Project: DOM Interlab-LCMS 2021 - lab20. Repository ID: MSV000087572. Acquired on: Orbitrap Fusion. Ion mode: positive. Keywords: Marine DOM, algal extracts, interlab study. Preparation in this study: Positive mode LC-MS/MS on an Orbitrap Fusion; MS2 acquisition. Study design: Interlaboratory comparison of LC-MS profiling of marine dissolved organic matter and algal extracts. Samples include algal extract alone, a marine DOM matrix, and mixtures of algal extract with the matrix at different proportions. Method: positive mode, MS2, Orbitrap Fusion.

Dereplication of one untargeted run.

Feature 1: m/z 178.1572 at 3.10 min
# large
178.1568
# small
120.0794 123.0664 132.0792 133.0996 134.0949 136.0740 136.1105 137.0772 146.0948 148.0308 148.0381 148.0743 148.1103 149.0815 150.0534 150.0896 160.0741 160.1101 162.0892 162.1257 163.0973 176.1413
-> Ion C12H20N+, likely [M+H]+ of C12H19N; structure open. Class: Benzene and substituted derivatives.
Candidates for C12H19N [M+H]+, with the chance of each: 2,6-Diisopropylaniline, CC(C)c1cccc(C(C)C)c1N 15% | none of these 85%
Peak formulas, by exact mass: 120.0794: C8H10N+ | 133.0996: C10H13+ | 134.0949: C9H12N+ | 136.1105: C9H14N+ | 148.1103: C10H14N+ | 162.1257: C11H16N+ | 178.1568: C12H20N+ (precursor)

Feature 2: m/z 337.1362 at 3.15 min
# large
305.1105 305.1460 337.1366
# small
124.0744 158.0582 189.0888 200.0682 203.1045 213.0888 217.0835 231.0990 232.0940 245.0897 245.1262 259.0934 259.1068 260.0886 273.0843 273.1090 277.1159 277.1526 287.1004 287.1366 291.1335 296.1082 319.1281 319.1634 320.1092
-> The ion is C16H21N2O6+.
Peak formulas, by exact mass: 124.0744: C7H10NO+ | 158.0582: C10H8NO+ | 189.0888: C12H13O2+ | 200.0682: C12H10NO2+ | 203.1045: C13H15O2+ | 213.0888: C14H13O2+ | 217.0835: C13H13O3+ | 231.0990: C14H15O3+ | 232.0940: C13H14NO3+ | 245.0897: C13H13N2O3+ | 245.1262: C14H17N2O2+ | 259.0934: C15H15O4+ | 260.0886: C14H14NO4+ | 273.0843: C14H13N2O4+ | 277.1159: C14H17N2O4+ | 305.1105: C15H17N2O5+ | 320.1092: C16H18NO6+ | 337.1366: C16H21N2O6+ (precursor)

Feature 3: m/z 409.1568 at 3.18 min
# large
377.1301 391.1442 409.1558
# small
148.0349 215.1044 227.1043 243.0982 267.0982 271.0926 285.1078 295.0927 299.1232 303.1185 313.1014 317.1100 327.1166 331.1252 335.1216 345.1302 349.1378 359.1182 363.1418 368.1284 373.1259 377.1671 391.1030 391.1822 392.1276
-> Ion C19H25N2O8+, likely [M+H]+ of C19H24N2O8; structure open.
Peak formulas, by exact mass: 215.1044: C14H15O2+ | 227.1043: C15H15O2+ | 243.0982: C15H15O3+ | 267.0982: C17H15O3+ | 271.0926: C16H15O4+ | 285.1078: C17H17O4+ | 295.0927: C18H15O4+ | 299.1232: C18H19O4+ | 303.1185: C17H19O5+ | 317.1100: C16H17N2O5+ | 331.1252: C17H19N2O5+ | 359.1182: C18H19N2O6+ | 368.1284: C17H22NO8+ | 377.1301: C18H21N2O7+ | 391.1442: C19H23N2O7+ | 409.1558: C19H25N2O8+ (precursor)

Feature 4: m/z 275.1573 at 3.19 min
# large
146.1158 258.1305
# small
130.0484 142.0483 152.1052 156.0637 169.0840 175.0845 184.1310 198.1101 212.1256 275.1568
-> Ion C12H23N2O5+, likely [M+H]+ of C12H22N2O5; structure open. Class: Carboxylic acids and derivatives.
Peak formulas, by exact mass: 130.0484: C5H8NO3+ | 146.1158: C7H16NO2+ | 169.0840: C9H13O3+ | 184.1310: C10H18NO2+ | 198.1101: C10H16NO3+ | 212.1256: C11H18NO3+ | 258.1305: C12H20NO5+ | 275.1568: C12H23N2O5+ (precursor)

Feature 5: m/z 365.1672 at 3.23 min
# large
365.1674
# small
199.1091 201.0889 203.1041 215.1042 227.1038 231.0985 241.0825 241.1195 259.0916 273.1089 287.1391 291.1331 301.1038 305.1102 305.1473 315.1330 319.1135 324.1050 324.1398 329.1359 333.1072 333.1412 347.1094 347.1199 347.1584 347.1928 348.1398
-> The ion is C18H25N2O6+.
Peak formulas, by exact mass: 199.1091: C14H15O+ | 201.0889: C13H13O2+ | 203.1041: C13H15O2+ | 215.1042: C14H15O2+ | 227.1038: C15H15O2+ | 231.0985: C14H15O3+ | 241.0825: C15H13O3+ | 241.1195: C16H17O2+ | 273.1089: C16H17O4+ | 301.1038: C17H17O5+ | 305.1102: C15H17N2O5+ | 319.1135: C17H19O6+ | 324.1398: C16H22NO6+ | 333.1412: C17H21N2O5+ | 348.1398: C18H22NO6+ | 365.1674: C18H25N2O6+ (precursor)

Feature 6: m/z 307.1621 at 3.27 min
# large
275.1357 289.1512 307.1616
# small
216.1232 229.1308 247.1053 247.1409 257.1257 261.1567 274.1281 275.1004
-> Ion C16H23N2O4+, likely [M+H]+ of C16H22N2O4; structure open.
Peak formulas, by exact mass: 229.1308: C14H17N2O+ | 261.1567: C15H21N2O2+ | 275.1357: C15H19N2O3+ | 289.1512: C16H21N2O3+ | 307.1616: C16H23N2O4+ (precursor)

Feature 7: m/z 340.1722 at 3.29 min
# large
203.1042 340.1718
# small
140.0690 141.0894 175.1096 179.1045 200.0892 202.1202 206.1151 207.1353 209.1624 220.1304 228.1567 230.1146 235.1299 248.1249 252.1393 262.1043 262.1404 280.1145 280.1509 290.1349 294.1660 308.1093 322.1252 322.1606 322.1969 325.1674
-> The ion is C17H26NO6+.
Peak formulas, by exact mass: 140.0690: C7H10NO2+ | 141.0894: C8H13O2+ | 175.1096: C12H15O+ | 179.1045: C11H15O2+ | 200.0892: C9H14NO4+ | 202.1202: C13H16NO+ | 203.1042: C13H15O2+ | 206.1151: C12H16NO2+ | 207.1353: C13H19O2+ | 220.1304: C13H18NO2+ | 228.1567: C12H22NO3+ | 230.1146: C14H16NO2+ | 235.1299: C14H19O3+ | 248.1249: C14H18NO3+ | 262.1043: C14H16NO4+ | 262.1404: C15H20NO3+ | 280.1145: C14H18NO5+ | 280.1509: C15H22NO4+ | 290.1349: C16H20NO4+ | 294.1660: C16H24NO4+ | 322.1606: C17H24NO5+ | 340.1718: C17H26NO6+ (precursor)

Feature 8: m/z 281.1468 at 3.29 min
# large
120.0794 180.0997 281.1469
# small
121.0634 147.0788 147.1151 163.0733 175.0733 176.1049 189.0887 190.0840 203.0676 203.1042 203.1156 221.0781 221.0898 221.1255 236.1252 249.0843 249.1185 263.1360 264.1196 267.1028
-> Ion C14H21N2O4+, likely [M+H]+ of C14H20N2O4; structure open.
Candidates for C14H20N2O4 [M+H]+, with the chance of each: COC(=O)C(Cc1ccccc1)NC(=O)C(N)C(C)O (in silico) 17% | none of these 83%
Peak formulas, by exact mass: 120.0794: C8H10N+ | 121.0634: C8H9O+ | 163.0733: C10H11O2+ | 180.0997: C10H14NO2+ | 221.1255: C12H17N2O2+ | 263.1360: C14H19N2O3+ | 264.1196: C14H18NO4+ | 281.1469: C14H21N2O4+ (precursor)

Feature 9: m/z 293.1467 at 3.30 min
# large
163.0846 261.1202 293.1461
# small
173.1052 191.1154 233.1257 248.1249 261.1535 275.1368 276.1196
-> Ion C15H21N2O4+, likely [M+H]+ of C15H20N2O4; structure open.
Peak formulas, by exact mass: 163.0846: C9H11N2O+ | 173.1052: C11H13N2+ | 233.1257: C13H17N2O2+ | 261.1202: C14H17N2O3+ | 293.1461: C15H21N2O4+ (precursor)

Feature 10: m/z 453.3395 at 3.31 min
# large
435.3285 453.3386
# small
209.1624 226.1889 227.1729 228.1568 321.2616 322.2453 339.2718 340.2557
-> The ion is C24H45N4O4+. Class: Lactams.
Peak formulas, by exact mass: 209.1624: C12H21N2O+ | 226.1889: C12H24N3O+ | 227.1729: C12H23N2O2+ | 228.1568: C12H22NO3+ | 322.2453: C18H32N3O2+ | 339.2718: C18H35N4O2+ | 340.2557: C18H34N3O3+ | 435.3285: C24H43N4O3+ | 453.3386: C24H45N4O4+ (precursor)

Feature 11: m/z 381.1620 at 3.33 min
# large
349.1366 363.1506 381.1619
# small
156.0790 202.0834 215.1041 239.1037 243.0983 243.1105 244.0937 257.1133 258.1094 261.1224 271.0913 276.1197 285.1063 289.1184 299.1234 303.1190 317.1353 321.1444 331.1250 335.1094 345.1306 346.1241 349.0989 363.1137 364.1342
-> Ion C18H25N2O7+, likely [M+H]+ of C18H24N2O7; structure open.
Peak formulas, by exact mass: 156.0790: C11H10N+ | 202.0834: C12H12NO2+ | 215.1041: C14H15O2+ | 239.1037: C16H15O2+ | 243.0983: C15H15O3+ | 243.1105: C14H15N2O2+ | 244.0937: C14H14NO3+ | 257.1133: C16H17O3+ | 258.1094: C15H16NO3+ | 276.1197: C15H18NO4+ | 303.1190: C17H19O5+ | 331.1250: C17H19N2O5+ | 335.1094: C17H19O7+ | 346.1241: C18H20NO6+ | 349.1366: C17H21N2O6+ | 363.1506: C18H23N2O6+ | 364.1342: C18H22NO7+ | 381.1619: C18H25N2O7+ (precursor)

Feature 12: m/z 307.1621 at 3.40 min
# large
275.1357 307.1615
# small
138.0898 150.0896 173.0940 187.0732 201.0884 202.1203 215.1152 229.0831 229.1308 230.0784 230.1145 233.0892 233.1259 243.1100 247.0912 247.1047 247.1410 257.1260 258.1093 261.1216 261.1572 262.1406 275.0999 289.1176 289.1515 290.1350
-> The ion is C16H23N2O4+.
Peak formulas, by exact mass: 138.0898: C8H12NO+ | 150.0896: C9H12NO+ | 173.0940: C12H13O+ | 187.0732: C12H11O2+ | 201.0884: C13H13O2+ | 202.1203: C13H16NO+ | 215.1152: C13H15N2O+ | 229.0831: C14H13O3+ | 229.1308: C14H17N2O+ | 230.0784: C13H12NO3+ | 230.1145: C14H16NO2+ | 233.0892: C12H13N2O3+ | 233.1259: C13H17N2O2+ | 243.1100: C14H15N2O2+ | 247.1047: C13H15N2O3+ | 247.1410: C14H19N2O2+ | 257.1260: C15H17N2O2+ | 258.1093: C15H16NO3+ | 261.1572: C15H21N2O2+ | 262.1406: C15H20NO3+ | 275.1357: C15H19N2O3+ | 289.1515: C16H21N2O3+ | 290.1350: C16H20NO4+ | 307.1615: C16H23N2O4+ (precursor)

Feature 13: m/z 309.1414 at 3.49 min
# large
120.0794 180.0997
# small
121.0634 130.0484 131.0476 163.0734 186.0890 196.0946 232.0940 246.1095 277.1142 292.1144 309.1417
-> Ion C15H21N2O5+, likely [M+H]+ of C15H20N2O5; structure open. Class: Carboxylic acids and derivatives.
Candidates for C15H20N2O5 [M+H]+, with the chance of each: COC(=O)C(Cc1ccccc1)NC(=O)CCC(N)C(=O)O (in silico) 23% | none of these 77%
Peak formulas, by exact mass: 120.0794: C8H10N+ | 121.0634: C8H9O+ | 130.0484: C5H8NO3+ | 163.0734: C10H11O2+ | 180.0997: C10H14NO2+ | 186.0890: C12H12NO+ | 232.0940: C13H14NO3+ | 246.1095: C14H16NO3+ | 277.1142: C14H17N2O4+ | 292.1144: C15H18NO5+ | 309.1417: C15H21N2O5+ (precursor)

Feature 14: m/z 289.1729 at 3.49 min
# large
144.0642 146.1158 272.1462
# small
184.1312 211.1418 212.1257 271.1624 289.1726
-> Ion C13H25N2O5+, likely [M+H]+ of C13H24N2O5; structure open. Class: Carboxylic acids and derivatives.
Candidates for C13H24N2O5 [M+H]+, with the chance of each: COC(=O)C(N)CCC(=O)NC(CC(C)C)C(=O)OC (in silico) 12% | none of these 88%
Peak formulas, by exact mass: 144.0642: C6H10NO3+ | 146.1158: C7H16NO2+ | 184.1312: C10H18NO2+ | 212.1257: C11H18NO3+ | 272.1462: C13H22NO5+ | 289.1726: C13H25N2O5+ (precursor)

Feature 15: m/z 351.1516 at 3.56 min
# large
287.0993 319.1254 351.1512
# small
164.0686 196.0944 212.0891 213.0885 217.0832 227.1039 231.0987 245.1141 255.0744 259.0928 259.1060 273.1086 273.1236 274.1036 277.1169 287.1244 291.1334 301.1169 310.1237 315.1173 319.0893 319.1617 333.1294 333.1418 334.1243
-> The ion is C17H23N2O6+.
Peak formulas, by exact mass: 164.0686: C9H10NO2+ | 196.0944: C10H14NO3+ | 212.0891: C10H14NO4+ | 213.0885: C14H13O2+ | 217.0832: C13H13O3+ | 227.1039: C15H15O2+ | 231.0987: C14H15O3+ | 245.1141: C15H17O3+ | 259.0928: C15H15O4+ | 273.1086: C16H17O4+ | 274.1036: C15H16NO4+ | 287.0993: C15H15N2O4+ | 310.1237: C15H20NO6+ | 319.1254: C16H19N2O5+ | 333.1418: C17H21N2O5+ | 334.1243: C17H20NO6+ | 351.1512: C17H23N2O6+ (precursor)

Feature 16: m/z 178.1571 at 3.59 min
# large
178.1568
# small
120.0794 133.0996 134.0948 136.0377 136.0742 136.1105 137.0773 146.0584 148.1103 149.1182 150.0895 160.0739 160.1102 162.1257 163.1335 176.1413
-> Ion C12H20N+, likely [M+H]+ of C12H19N; structure open. Class: Benzene and substituted derivatives.
Candidates for C12H19N [M+H]+, with the chance of each: 2,6-Diisopropylaniline, CC(C)c1cccc(C(C)C)c1N 31% | none of these 69%
Peak formulas, by exact mass: 120.0794: C8H10N+ | 133.0996: C10H13+ | 134.0948: C9H12N+ | 136.1105: C9H14N+ | 148.1103: C10H14N+ | 162.1257: C11H16N+ | 178.1568: C12H20N+ (precursor)

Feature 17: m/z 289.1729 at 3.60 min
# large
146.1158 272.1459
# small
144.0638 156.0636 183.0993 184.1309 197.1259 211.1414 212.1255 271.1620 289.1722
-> Ion C13H25N2O5+, likely [M+H]+ of C13H24N2O5; structure open.
Candidates for C13H24N2O5 [M+H]+, with the chance of each: COC(=O)C(N)CCC(=O)NC(CC(C)C)C(=O)OC (in silico) 12% | none of these 88%
Peak formulas, by exact mass: 144.0638: C6H10NO3+ | 146.1158: C7H16NO2+ | 156.0636: C7H10NO3+ | 183.0993: C10H15O3+ | 184.1309: C10H18NO2+ | 211.1414: C11H19N2O2+ | 212.1255: C11H18NO3+ | 271.1620: C13H23N2O4+ | 272.1459: C13H22NO5+ | 289.1722: C13H25N2O5+ (precursor)

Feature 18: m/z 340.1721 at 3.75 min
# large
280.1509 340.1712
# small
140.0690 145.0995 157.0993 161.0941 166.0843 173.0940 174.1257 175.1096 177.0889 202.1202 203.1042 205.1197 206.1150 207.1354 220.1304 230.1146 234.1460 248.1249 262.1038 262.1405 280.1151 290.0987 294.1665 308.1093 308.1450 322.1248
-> Ion C17H26NO6+, likely [M+H]+ of C17H25NO6; structure open.
Peak formulas, by exact mass: 140.0690: C7H10NO2+ | 145.0995: C11H13+ | 157.0993: C12H13+ | 161.0941: C11H13O+ | 166.0843: C9H12NO2+ | 174.1257: C12H16N+ | 175.1096: C12H15O+ | 177.0889: C11H13O2+ | 202.1202: C13H16NO+ | 203.1042: C13H15O2+ | 205.1197: C13H17O2+ | 206.1150: C12H16NO2+ | 207.1354: C13H19O2+ | 220.1304: C13H18NO2+ | 230.1146: C14H16NO2+ | 234.1460: C14H20NO2+ | 248.1249: C14H18NO3+ | 262.1405: C15H20NO3+ | 280.1151: C14H18NO5+ | 280.1509: C15H22NO4+ | 294.1665: C16H24NO4+ | 308.1450: C16H22NO5+ | 340.1712: C17H26NO6+ (precursor)

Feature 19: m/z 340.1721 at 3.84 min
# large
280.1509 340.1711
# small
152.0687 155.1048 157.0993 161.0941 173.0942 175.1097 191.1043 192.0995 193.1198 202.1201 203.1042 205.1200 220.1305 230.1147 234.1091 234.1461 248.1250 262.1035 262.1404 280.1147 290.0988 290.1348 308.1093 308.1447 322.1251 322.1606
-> Ion C17H26NO6+, likely [M+H]+ of C17H25NO6; structure open.
Peak formulas, by exact mass: 152.0687: C8H10NO2+ | 155.1048: C9H15O2+ | 157.0993: C12H13+ | 161.0941: C11H13O+ | 173.0942: C12H13O+ | 175.1097: C12H15O+ | 191.1043: C12H15O2+ | 192.0995: C11H14NO2+ | 193.1198: C12H17O2+ | 202.1201: C13H16NO+ | 203.1042: C13H15O2+ | 205.1200: C13H17O2+ | 220.1305: C13H18NO2+ | 230.1147: C14H16NO2+ | 234.1091: C13H16NO3+ | 234.1461: C14H20NO2+ | 248.1250: C14H18NO3+ | 262.1035: C14H16NO4+ | 262.1404: C15H20NO3+ | 280.1147: C14H18NO5+ | 280.1509: C15H22NO4+ | 290.1348: C16H20NO4+ | 308.1447: C16H22NO5+ | 322.1606: C17H24NO5+ | 340.1711: C17H26NO6+ (precursor)

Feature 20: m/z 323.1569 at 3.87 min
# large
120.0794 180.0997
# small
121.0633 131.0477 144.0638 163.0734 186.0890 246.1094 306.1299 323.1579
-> Ion C16H23N2O5+, likely [M+H]+ of C16H22N2O5; structure open. Class: Carboxylic acids and derivatives.
Candidates for C16H22N2O5 [M+H]+, with the chance of each: COC(=O)C(N)CCC(=O)NC(Cc1ccccc1)C(=O)OC (in silico) 19% | none of these 81%
Peak formulas, by exact mass: 120.0794: C8H10N+ | 121.0633: C8H9O+ | 144.0638: C6H10NO3+ | 163.0734: C10H11O2+ | 180.0997: C10H14NO2+ | 186.0890: C12H12NO+ | 246.1094: C14H16NO3+ | 306.1299: C16H20NO5+ | 323.1579: C16H23N2O5+ (precursor)
